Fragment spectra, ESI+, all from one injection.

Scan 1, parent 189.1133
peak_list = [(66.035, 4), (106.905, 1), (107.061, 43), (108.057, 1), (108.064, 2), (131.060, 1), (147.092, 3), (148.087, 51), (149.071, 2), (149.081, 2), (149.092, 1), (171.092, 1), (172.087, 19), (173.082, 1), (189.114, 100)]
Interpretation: Composition C10H13N4+; not identified further. Estimated probability 0.99. RT 708 s.
Peak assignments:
189.114 precursor
172.087 C10H10N3+ (loss of NH3)
148.087 C8H10N3+ (loss of C2H3N)
147.092 C9H11N2+ (loss of CH2N2)
107.061 C6H7N2+ (loss of C4H6N2)
66.035 C4H4N+

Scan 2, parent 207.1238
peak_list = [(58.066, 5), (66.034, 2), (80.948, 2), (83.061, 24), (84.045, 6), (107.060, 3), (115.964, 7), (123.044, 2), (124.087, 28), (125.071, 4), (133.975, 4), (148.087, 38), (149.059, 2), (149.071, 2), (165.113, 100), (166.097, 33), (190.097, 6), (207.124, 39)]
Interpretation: Composition C10H15N4O+; not identified further. Estimated probability 1.00. RT 707 s.
Peak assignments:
207.124 precursor
190.097 C10H12N3O+ (loss of NH3)
166.097 C8H12N3O+ (loss of C2H3N)
165.113 C8H13N4+ (loss of C2H2O)
148.087 C8H10N3+ (loss of C2H5NO)
125.071 C6H9N2O+ (loss of C4H6N2)
124.087 C6H10N3+ (loss of C4H5NO)
84.045 C4H6NO+
83.061 C4H7N2+
58.066 C3H8N+

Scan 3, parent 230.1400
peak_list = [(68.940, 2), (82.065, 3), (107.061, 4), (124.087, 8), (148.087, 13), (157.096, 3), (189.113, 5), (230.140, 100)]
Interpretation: Composition C12H16N5+; not identified further. Likely class: Diazines. Estimated probability 1.00. RT 495 s.
Peak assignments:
230.140 precursor
189.113 C10H13N4+ (loss of C2H3N)
148.087 C8H10N3+ (loss of C4H6N2)
124.087 C6H10N3+
107.061 C6H7N2+
82.065 C5H8N+

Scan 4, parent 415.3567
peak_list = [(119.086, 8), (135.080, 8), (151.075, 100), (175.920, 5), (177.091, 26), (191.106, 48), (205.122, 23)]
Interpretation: Ion formula probably C28H47O2+. Likely class: Prenol lipids. Estimated probability 0.87. RT 506 s.
Peak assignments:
205.122 C13H17O2+
191.106 C12H15O2+
177.091 C11H13O2+
151.075 C9H11O2+
135.080 C9H11O+
119.086 C9H11+

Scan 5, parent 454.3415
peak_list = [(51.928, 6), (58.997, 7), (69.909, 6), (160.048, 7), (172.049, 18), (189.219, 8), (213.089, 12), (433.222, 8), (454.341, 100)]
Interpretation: No annotation. RT 506 s.

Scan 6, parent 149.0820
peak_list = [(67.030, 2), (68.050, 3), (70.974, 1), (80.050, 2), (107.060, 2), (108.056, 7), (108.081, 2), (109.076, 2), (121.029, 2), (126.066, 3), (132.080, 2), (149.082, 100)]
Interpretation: Composition C7H9N4+; not identified further. Estimated probability 1.00. RT 705 s.
Peak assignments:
149.082 precursor
109.076 C6H9N2+ (loss of CN2)
108.056 C5H6N3+ (loss of C2H3N)
107.060 C6H7N2+ (loss of CH2N2)
80.050 C5H6N+ (loss of C2H3N3)
68.050 C4H6N+ (loss of C3H3N3)
67.030 C3H3N2+ (loss of C4H6N2)

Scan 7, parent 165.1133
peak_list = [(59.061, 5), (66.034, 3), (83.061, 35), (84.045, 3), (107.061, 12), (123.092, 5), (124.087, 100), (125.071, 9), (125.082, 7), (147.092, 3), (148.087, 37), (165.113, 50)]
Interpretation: Composition C8H13N4+; not identified further. Estimated probability 1.00. RT 707 s.
Peak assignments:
165.113 precursor
148.087 C8H10N3+ (loss of NH3)
125.082 C5H9N4+ (loss of C3H4)
124.087 C6H10N3+ (loss of C2H3N)
123.092 C7H11N2+ (loss of CH2N2)
107.061 C6H7N2+ (loss of C2H6N2)
83.061 C4H7N2+ (loss of C4H6N2)
59.061 C2H7N2+

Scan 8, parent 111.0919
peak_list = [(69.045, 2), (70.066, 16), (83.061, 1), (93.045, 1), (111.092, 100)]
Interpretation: Composition C6H11N2+; not identified further. Estimated probability 1.00. RT 708 s.
Peak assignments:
111.092 precursor
83.061 C4H7N2+ (loss of C2H4)
70.066 C4H8N+ (loss of C2H3N)
69.045 C3H5N2+ (loss of C3H6)

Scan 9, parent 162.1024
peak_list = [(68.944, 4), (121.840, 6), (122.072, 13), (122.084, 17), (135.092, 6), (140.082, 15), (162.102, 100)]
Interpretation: Composition C9H12N3+; not identified further. Estimated probability 1.00. RT 705 s.
Peak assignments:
162.102 precursor
135.092 C8H11N2+ (loss of HCN)
122.084 C7H10N2+•
122.072 C6H8N3+ (loss of C3H4)

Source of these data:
Organism: Rattus norvegicus
Instrument: Q Exactive
Preparation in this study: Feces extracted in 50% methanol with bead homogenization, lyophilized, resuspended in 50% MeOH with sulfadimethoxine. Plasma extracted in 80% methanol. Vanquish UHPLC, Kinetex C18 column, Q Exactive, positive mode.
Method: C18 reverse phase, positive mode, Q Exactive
Treatment: prebiotic diet (GOS and polydextrose)
Material: feces
Extract: methanol-water methanol-water (1:1)
Time: time point 2
Latitude and longitude as deposited: 42.06 N, 87.67 W
Strain: Sprague Dawley
Data set: ONR Primary - Stool and Plasma
Keywords: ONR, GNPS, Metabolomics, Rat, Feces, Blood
